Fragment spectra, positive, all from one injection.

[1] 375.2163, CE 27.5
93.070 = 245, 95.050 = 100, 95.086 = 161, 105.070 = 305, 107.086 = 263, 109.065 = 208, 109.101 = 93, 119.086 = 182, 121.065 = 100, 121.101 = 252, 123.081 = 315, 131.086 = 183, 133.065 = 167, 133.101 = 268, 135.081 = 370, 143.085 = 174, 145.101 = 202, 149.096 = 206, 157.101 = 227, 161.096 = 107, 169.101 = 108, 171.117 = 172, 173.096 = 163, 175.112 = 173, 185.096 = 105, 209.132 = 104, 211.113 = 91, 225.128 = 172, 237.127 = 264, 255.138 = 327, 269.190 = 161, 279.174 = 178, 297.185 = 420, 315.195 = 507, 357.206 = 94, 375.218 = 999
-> Composition C22H31O5+; not identified further.
Peak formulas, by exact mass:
  93.070 = C7H9+
  95.050 = C6H7O+
  95.086 = C7H11+
  105.070 = C8H9+
  107.086 = C8H11+
  109.065 = C7H9O+
  109.101 = C8H13+
  119.086 = C9H11+
  121.065 = C8H9O+
  121.101 = C9H13+
  123.081 = C8H11O+
  131.086 = C10H11+
  133.065 = C9H9O+
  133.101 = C10H13+
  135.081 = C9H11O+
  143.085 = C11H11+
  145.101 = C11H13+
  149.096 = C10H13O+
  157.101 = C12H13+
  161.096 = C11H13O+
  169.101 = C13H13+
  171.117 = C13H15+
  173.096 = C12H13O+
  175.112 = C12H15O+
  185.096 = C13H13O+
  209.132 = C16H17+
  225.128 = C16H17O+
  255.138 = C17H19O2+
  269.190 = C19H25O+
  279.174 = C20H23O+ loss of C2H8O4
  297.185 = C20H25O2+ loss of C2H6O3
  315.195 = C20H27O3+ loss of C2H4O2
  357.206 = C22H29O4+ loss of H2O
  375.218 = C22H31O5+ precursor

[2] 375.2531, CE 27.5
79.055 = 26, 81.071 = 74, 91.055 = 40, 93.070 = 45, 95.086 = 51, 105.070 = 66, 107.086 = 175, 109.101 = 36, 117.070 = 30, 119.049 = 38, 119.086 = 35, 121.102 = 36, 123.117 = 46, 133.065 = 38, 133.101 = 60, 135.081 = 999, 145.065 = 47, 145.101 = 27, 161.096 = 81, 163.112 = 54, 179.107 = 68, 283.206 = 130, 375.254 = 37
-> Precursor ion composition C23H35O4+; no structure assigned.
Peak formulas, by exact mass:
  81.071 = C6H9+
  91.055 = C7H7+
  93.070 = C7H9+
  95.086 = C7H11+
  105.070 = C8H9+
  107.086 = C8H11+
  123.117 = C9H15+
  133.101 = C10H13+
  135.081 = C9H11O+
  145.065 = C10H9O+
  161.096 = C11H13O+
  163.112 = C11H15O+
  179.107 = C11H15O2+
  283.206 = C20H27O+ loss of C3H8O3
  375.254 = C23H35O4+ precursor

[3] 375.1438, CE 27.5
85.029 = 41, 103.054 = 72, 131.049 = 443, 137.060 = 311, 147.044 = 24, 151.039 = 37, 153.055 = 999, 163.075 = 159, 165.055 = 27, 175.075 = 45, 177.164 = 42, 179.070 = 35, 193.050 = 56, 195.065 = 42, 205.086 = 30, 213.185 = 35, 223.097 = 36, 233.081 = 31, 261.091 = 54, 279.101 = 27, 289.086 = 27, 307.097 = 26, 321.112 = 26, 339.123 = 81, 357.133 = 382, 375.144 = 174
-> Composition C20H23O7+; not identified further.
Peak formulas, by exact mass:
  85.029 = C4H5O2+
  103.054 = C8H7+
  131.049 = C9H7O+
  137.060 = C8H9O2+
  153.055 = C8H9O3+
  163.075 = C10H11O2+
  175.075 = C11H11O2+
  193.050 = C10H9O4+
  195.065 = C10H11O4+
  261.091 = C18H13O2+
  339.123 = C20H19O5+ loss of 2 H2O
  357.133 = C20H21O6+ loss of H2O
  375.144 = C20H23O7+ precursor

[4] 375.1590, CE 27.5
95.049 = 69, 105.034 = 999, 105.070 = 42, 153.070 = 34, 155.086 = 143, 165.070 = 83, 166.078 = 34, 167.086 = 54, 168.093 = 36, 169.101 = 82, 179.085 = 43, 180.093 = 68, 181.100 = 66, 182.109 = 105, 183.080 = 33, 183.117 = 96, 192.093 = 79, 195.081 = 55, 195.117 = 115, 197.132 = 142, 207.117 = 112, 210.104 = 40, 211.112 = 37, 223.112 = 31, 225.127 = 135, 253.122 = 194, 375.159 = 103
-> Best ion formula, uncertain: C24H23O4+.
Peak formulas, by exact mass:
  95.049 = C6H7O+
  105.034 = C7H5O+
  105.070 = C8H9+
  155.086 = C12H11+
  165.070 = C13H9+
  167.086 = C13H11+
  169.101 = C13H13+
  179.085 = C14H11+
  181.100 = C14H13+
  182.109 = C14H14+•
  183.117 = C14H15+
  195.081 = C14H11O+
  195.117 = C15H15+
  197.132 = C15H17+
  207.117 = C16H15+
  225.127 = C16H17O+
  253.122 = C17H17O2+
  375.159 = C24H23O4+ precursor

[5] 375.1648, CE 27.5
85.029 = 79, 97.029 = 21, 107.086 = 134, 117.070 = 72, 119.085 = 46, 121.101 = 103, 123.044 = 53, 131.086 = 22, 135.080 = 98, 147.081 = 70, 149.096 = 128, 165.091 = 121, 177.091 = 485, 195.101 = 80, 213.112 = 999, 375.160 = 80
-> C17H27O9+; most likely C17H26O9 as [M+H]+. No structure assigned.
Peak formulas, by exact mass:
  85.029 = C4H5O2+
  107.086 = C8H11+
  117.070 = C9H9+
  119.085 = C9H11+
  121.101 = C9H13+
  123.044 = C7H7O2+
  135.080 = C9H11O+
  147.081 = C10H11O+
  149.096 = C10H13O+
  165.091 = C10H13O2+
  177.091 = C11H13O2+
  195.101 = C11H15O3+
  213.112 = C11H17O4+

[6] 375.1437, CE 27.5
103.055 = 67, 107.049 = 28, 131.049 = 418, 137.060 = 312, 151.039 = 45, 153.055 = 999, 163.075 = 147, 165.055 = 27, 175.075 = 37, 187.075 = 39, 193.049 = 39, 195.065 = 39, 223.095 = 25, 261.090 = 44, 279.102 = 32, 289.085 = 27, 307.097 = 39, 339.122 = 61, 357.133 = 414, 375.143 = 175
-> Composition C20H23O7+; not identified further.
Peak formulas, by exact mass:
  103.055 = C8H7+
  131.049 = C9H7O+
  137.060 = C8H9O2+
  151.039 = C8H7O3+
  153.055 = C8H9O3+
  163.075 = C10H11O2+
  339.122 = C20H19O5+ loss of 2 H2O
  357.133 = C20H21O6+ loss of H2O
  375.143 = C20H23O7+ precursor

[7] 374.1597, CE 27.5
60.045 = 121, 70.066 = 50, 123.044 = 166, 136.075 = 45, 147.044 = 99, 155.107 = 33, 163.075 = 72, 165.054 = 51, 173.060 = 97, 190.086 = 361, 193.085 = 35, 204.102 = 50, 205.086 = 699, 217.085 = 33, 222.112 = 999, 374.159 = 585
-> C20H24NO6+; most likely C20H23NO6 as [M+H]+. No structure assigned.
Peak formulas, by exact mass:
  60.045 = C2H6NO+
  70.066 = C4H8N+
  123.044 = C7H7O2+
  136.075 = C8H10NO+
  147.044 = C9H7O2+
  163.075 = C10H11O2+
  165.054 = C9H9O3+
  173.060 = C11H9O2+
  190.086 = C11H12NO2+
  204.102 = C12H14NO2+
  205.086 = C12H13O3+
  222.112 = C12H16NO3+
  374.159 = C20H24NO6+ precursor

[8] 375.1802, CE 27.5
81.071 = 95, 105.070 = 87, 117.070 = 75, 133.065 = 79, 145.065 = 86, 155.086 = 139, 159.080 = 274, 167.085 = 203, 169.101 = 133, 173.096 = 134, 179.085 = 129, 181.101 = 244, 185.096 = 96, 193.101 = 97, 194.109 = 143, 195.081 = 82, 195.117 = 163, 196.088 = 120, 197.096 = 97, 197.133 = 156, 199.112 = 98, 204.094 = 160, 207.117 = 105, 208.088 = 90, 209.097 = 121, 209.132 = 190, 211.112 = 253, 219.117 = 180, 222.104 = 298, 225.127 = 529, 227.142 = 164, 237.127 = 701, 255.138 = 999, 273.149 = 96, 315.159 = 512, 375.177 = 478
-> C21H27O6+; most likely C21H26O6 as [M+H]+. No structure assigned.
Peak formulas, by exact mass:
  81.071 = C6H9+
  105.070 = C8H9+
  117.070 = C9H9+
  133.065 = C9H9O+
  145.065 = C10H9O+
  155.086 = C12H11+
  159.080 = C11H11O+
  167.085 = C13H11+
  169.101 = C13H13+
  173.096 = C12H13O+
  179.085 = C14H11+
  181.101 = C14H13+
  185.096 = C13H13O+
  193.101 = C15H13+
  194.109 = C15H14+•
  195.081 = C14H11O+
  195.117 = C15H15+
  196.088 = C14H12O+•
  197.096 = C14H13O+
  197.133 = C15H17+
  199.112 = C14H15O+
  204.094 = C16H12+•
  207.117 = C16H15+
  209.097 = C15H13O+
  209.132 = C16H17+
  211.112 = C15H15O+
  222.104 = C16H14O+•
  225.127 = C16H17O+
  227.142 = C16H19O+
  237.127 = C17H17O+
  255.138 = C17H19O2+
  273.149 = C17H21O3+
  315.159 = C19H23O4+ loss of C2H4O2
  375.177 = C21H27O6+ precursor

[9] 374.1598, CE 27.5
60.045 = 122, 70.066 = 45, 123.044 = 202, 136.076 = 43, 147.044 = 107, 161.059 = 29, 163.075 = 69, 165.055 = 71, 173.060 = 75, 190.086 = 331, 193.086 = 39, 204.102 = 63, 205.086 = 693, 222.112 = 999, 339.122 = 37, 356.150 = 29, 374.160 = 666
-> Composition C20H24NO6+; not identified further.
Peak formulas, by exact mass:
  60.045 = C2H6NO+
  70.066 = C4H8N+
  123.044 = C7H7O2+
  136.076 = C8H10NO+
  147.044 = C9H7O2+
  163.075 = C10H11O2+
  165.055 = C9H9O3+
  173.060 = C11H9O2+
  190.086 = C11H12NO2+
  204.102 = C12H14NO2+
  205.086 = C12H13O3+
  222.112 = C12H16NO3+
  374.160 = C20H24NO6+ precursor

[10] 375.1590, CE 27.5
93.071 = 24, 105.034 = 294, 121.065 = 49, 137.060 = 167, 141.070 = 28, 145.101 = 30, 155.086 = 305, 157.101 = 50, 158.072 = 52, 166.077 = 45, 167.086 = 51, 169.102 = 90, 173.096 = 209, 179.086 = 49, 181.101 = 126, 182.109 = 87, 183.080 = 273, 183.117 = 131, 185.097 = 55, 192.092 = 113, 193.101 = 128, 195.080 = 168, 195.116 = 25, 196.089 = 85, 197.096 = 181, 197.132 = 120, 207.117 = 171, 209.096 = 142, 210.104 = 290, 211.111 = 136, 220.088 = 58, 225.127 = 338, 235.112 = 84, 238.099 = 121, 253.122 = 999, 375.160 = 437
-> Best ion formula, uncertain: C24H23O4+.
Peak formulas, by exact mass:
  105.034 = C7H5O+
  121.065 = C8H9O+
  137.060 = C8H9O2+
  155.086 = C12H11+
  157.101 = C12H13+
  167.086 = C13H11+
  169.102 = C13H13+
  173.096 = C12H13O+
  179.086 = C14H11+
  181.101 = C14H13+
  183.080 = C13H11O+
  183.117 = C14H15+
  185.097 = C13H13O+
  193.101 = C15H13+
  195.080 = C14H11O+
  197.096 = C14H13O+
  197.132 = C15H17+
  207.117 = C16H15+
  209.096 = C15H13O+
  210.104 = C15H14O+•
  211.111 = C15H15O+
  225.127 = C16H17O+
  235.112 = C17H15O+
  238.099 = C16H14O2+•
  253.122 = C17H17O2+
  375.160 = C24H23O4+ precursor

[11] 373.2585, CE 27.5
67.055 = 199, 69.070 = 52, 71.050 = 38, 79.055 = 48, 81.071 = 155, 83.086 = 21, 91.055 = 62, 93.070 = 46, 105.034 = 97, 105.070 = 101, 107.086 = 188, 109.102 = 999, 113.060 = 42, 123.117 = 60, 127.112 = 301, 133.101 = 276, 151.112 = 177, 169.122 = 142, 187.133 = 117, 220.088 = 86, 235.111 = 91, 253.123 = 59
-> Composition C20H37O6+; not identified further.
Peak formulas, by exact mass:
  67.055 = C5H7+
  69.070 = C5H9+
  79.055 = C6H7+
  81.071 = C6H9+
  91.055 = C7H7+
  93.070 = C7H9+
  105.034 = C7H5O+
  105.070 = C8H9+
  107.086 = C8H11+
  109.102 = C8H13+
  113.060 = C6H9O2+
  123.117 = C9H15+
  127.112 = C8H15O+
  133.101 = C10H13+
  151.112 = C10H15O+
  169.122 = C10H17O2+
  187.133 = C10H19O3+
Structure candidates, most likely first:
  verbalactone, CCCCCC1CC(O)CC(=O)OC(CCCCC)CC(O)CC(=O)O1 as [M+H]+ 0.09
  4-Hydroxy-10-methyl-2-oxecanone, CC1CCCCCC(O)CC(=O)O1 as [2M+H]+ 0.04
  4-hydroxy-6-(3-methylbutyl)oxan-2-one, CC(C)CCC1CC(O)CC(=O)O1 as [2M+H]+ 0.04
  4-hydroxy-6-pentyloxan-2-one, CCCCCC1CC(O)CC(=O)O1 as [2M+H]+ 0.03
  none of these 0.80

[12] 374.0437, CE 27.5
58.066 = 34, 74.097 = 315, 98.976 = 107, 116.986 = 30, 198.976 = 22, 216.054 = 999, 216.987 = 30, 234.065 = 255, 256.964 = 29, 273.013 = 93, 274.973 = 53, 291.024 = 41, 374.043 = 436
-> Not annotated.

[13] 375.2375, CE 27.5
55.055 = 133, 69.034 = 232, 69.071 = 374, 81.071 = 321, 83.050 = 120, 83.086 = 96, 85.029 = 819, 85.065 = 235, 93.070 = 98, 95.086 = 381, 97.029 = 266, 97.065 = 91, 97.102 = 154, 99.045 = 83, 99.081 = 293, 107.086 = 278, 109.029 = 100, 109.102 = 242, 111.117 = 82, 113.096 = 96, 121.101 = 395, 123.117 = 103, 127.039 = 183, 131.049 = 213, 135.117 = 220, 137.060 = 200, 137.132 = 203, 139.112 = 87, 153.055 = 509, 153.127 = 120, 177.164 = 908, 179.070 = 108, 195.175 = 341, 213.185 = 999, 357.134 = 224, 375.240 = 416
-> Composition C19H35O7+; not identified further.
Peak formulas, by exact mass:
  55.055 = C4H7+
  69.034 = C4H5O+
  69.071 = C5H9+
  81.071 = C6H9+
  83.050 = C5H7O+
  83.086 = C6H11+
  85.029 = C4H5O2+
  85.065 = C5H9O+
  93.070 = C7H9+
  95.086 = C7H11+
  97.029 = C5H5O2+
  97.065 = C6H9O+
  97.102 = C7H13+
  99.045 = C5H7O2+
  99.081 = C6H11O+
  107.086 = C8H11+
  109.029 = C6H5O2+
  109.102 = C8H13+
  111.117 = C8H15+
  113.096 = C7H13O+
  121.101 = C9H13+
  123.117 = C9H15+
  127.039 = C6H7O3+
  131.049 = C9H7O+
  135.117 = C10H15+
  137.060 = C8H9O2+
  137.132 = C10H17+
  139.112 = C9H15O+
  153.055 = C8H9O3+
  153.127 = C10H17O+
  177.164 = C13H21+
  179.070 = C10H11O3+
  195.175 = C13H23O+
  213.185 = C13H25O2+
  375.240 = C19H35O7+ precursor

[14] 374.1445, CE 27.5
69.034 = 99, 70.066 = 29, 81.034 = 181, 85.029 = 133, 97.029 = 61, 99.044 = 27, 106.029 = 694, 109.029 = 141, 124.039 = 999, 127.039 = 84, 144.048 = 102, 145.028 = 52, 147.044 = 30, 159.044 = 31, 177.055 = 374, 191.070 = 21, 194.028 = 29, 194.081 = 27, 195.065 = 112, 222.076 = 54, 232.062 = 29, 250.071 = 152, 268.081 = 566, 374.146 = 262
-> C16H24NO9+; most likely C16H23NO9 as [M+H]+. No structure assigned.
Peak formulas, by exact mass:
  69.034 = C4H5O+
  81.034 = C5H5O+
  85.029 = C4H5O2+
  97.029 = C5H5O2+
  106.029 = C6H4NO+
  109.029 = C6H5O2+
  124.039 = C6H6NO2+
  127.039 = C6H7O3+
  145.028 = C9H5O2+
  177.055 = C10H9O3+
  195.065 = C10H11O4+
  222.076 = C11H12NO4+
  268.081 = C12H14NO6+
  374.146 = C16H24NO9+ precursor

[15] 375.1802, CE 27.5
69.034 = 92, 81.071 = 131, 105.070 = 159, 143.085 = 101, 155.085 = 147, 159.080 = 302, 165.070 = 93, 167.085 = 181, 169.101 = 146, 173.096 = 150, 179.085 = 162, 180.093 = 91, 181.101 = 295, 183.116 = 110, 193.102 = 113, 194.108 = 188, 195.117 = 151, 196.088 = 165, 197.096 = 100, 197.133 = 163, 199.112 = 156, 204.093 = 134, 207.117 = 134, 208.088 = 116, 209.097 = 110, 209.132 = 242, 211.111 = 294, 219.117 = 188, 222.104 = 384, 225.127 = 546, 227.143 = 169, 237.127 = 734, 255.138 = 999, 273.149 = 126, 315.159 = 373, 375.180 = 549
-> C21H27O6+; most likely C21H26O6 as [M+H]+. No structure assigned.
Peak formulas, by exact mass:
  69.034 = C4H5O+
  81.071 = C6H9+
  105.070 = C8H9+
  143.085 = C11H11+
  155.085 = C12H11+
  159.080 = C11H11O+
  165.070 = C13H9+
  167.085 = C13H11+
  169.101 = C13H13+
  173.096 = C12H13O+
  179.085 = C14H11+
  181.101 = C14H13+
  183.116 = C14H15+
  193.102 = C15H13+
  194.108 = C15H14+•
  195.117 = C15H15+
  196.088 = C14H12O+•
  197.096 = C14H13O+
  197.133 = C15H17+
  199.112 = C14H15O+
  204.093 = C16H12+•
  207.117 = C16H15+
  208.088 = C15H12O+•
  209.097 = C15H13O+
  209.132 = C16H17+
  211.111 = C15H15O+
  222.104 = C16H14O+•
  225.127 = C16H17O+
  227.143 = C16H19O+
  237.127 = C17H17O+
  255.138 = C17H19O2+
  273.149 = C17H21O3+
  315.159 = C19H23O4+ loss of C2H4O2
  375.180 = C21H27O6+ precursor

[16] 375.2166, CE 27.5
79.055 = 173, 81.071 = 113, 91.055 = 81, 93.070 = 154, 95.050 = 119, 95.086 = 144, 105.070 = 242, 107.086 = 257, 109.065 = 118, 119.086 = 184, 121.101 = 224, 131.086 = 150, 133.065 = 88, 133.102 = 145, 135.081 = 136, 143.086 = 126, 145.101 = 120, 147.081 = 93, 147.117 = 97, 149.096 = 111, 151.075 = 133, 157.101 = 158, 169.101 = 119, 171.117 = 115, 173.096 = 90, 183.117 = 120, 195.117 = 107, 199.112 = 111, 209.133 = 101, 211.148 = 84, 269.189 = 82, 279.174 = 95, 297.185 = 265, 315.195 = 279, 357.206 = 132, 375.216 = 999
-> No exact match. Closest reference: 5-[5-(acetyloxymethyl)-1,2,4a-trimethyl-7-oxo-3,4,8,8a-tetrahydro-2H-naphthalen-1-yl]-3-methylpentanoic acid, CC(=O)OCC1=CC(=O)CC2C1(C)CCC(C)C2(C)CCC(C)CC(=O)O ([M+H]+ 379.2479), shifted by -4.0313 (-H4). Likely C22H30O5, observed as [M+H]+. The scaffold is a hypothesis.
Peak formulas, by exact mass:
  79.055 = C6H7+
  81.071 = C6H9+
  91.055 = C7H7+
  95.050 = C6H7O+
  95.086 = C7H11+
  105.070 = C8H9+
  107.086 = C8H11+
  119.086 = C9H11+
  121.101 = C9H13+
  131.086 = C10H11+
  133.102 = C10H13+
  135.081 = C9H11O+
  143.086 = C11H11+
  145.101 = C11H13+
  147.081 = C10H11O+
  147.117 = C11H15+
  149.096 = C10H13O+
  157.101 = C12H13+
  169.101 = C13H13+
  171.117 = C13H15+
  173.096 = C12H13O+
  183.117 = C14H15+
  195.117 = C15H15+
  199.112 = C14H15O+
  209.133 = C16H17+
  269.189 = C19H25O+
  279.174 = C20H23O+ loss of C2H8O4
  297.185 = C20H25O2+ loss of C2H6O3
  315.195 = C20H27O3+ loss of C2H4O2
  357.206 = C22H29O4+ loss of H2O
  375.216 = C22H31O5+ precursor

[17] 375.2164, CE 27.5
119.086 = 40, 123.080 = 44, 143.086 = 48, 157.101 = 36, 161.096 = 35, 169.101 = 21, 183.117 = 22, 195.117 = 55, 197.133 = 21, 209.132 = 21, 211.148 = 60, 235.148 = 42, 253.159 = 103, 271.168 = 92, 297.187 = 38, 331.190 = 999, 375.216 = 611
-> C22H31O5+; most likely C22H30O5 as [M+H]+. No structure assigned.
Peak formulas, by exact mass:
  119.086 = C9H11+
  123.080 = C8H11O+
  143.086 = C11H11+
  195.117 = C15H15+
  211.148 = C16H19+
  253.159 = C18H21O+
  331.190 = C20H27O4+ loss of C2H4O
  375.216 = C22H31O5+ precursor
Structure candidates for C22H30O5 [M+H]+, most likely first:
  CC(=O)C1(O)CCC2C3CCC45CC6(CCC4(O5)C3=CCC21C)OCCO6 0.05
  CC12CC(=O)C3C4CCCCC4=CCC3C1CC13OCCOC12OCCO3 0.04
  CC12CC(=O)C3C4CCC5(CC4=CCC3C1CCC21OCCO1)OCCO5 0.03
  none of these 0.88

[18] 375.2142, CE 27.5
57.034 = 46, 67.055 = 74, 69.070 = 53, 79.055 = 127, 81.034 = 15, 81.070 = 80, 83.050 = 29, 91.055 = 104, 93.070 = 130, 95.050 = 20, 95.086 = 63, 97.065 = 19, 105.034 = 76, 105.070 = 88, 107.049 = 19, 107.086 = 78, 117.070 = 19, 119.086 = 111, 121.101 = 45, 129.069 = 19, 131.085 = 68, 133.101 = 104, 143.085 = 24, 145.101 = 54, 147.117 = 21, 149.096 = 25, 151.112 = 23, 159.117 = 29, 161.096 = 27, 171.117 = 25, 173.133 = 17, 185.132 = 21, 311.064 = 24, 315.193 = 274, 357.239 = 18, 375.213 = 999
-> C20H32NaO5+; most likely C20H32O5 as [M+Na]+. No structure assigned.
Peak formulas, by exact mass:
  57.034 = C3H5O+
  67.055 = C5H7+
  69.070 = C5H9+
  79.055 = C6H7+
  81.034 = C5H5O+
  81.070 = C6H9+
  83.050 = C5H7O+
  91.055 = C7H7+
  93.070 = C7H9+
  95.050 = C6H7O+
  95.086 = C7H11+
  97.065 = C6H9O+
  105.034 = C7H5O+
  105.070 = C8H9+
  107.049 = C7H7O+
  107.086 = C8H11+
  117.070 = C9H9+
  119.086 = C9H11+
  121.101 = C9H13+
  129.069 = C10H9+
  131.085 = C10H11+
  133.101 = C10H13+
  143.085 = C11H11+
  145.101 = C11H13+
  147.117 = C11H15+
  149.096 = C10H13O+
  151.112 = C10H15O+
  159.117 = C12H15+
  161.096 = C11H13O+
  171.117 = C13H15+
  173.133 = C13H17+
  185.132 = C14H17+
  315.193 = C18H28NaO3+ loss of C2H4O2
  375.213 = C20H32NaO5+ precursor

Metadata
Source given for the study: Taxus wallichiana var. chinensis
Acquired on: Q Exactive
Project: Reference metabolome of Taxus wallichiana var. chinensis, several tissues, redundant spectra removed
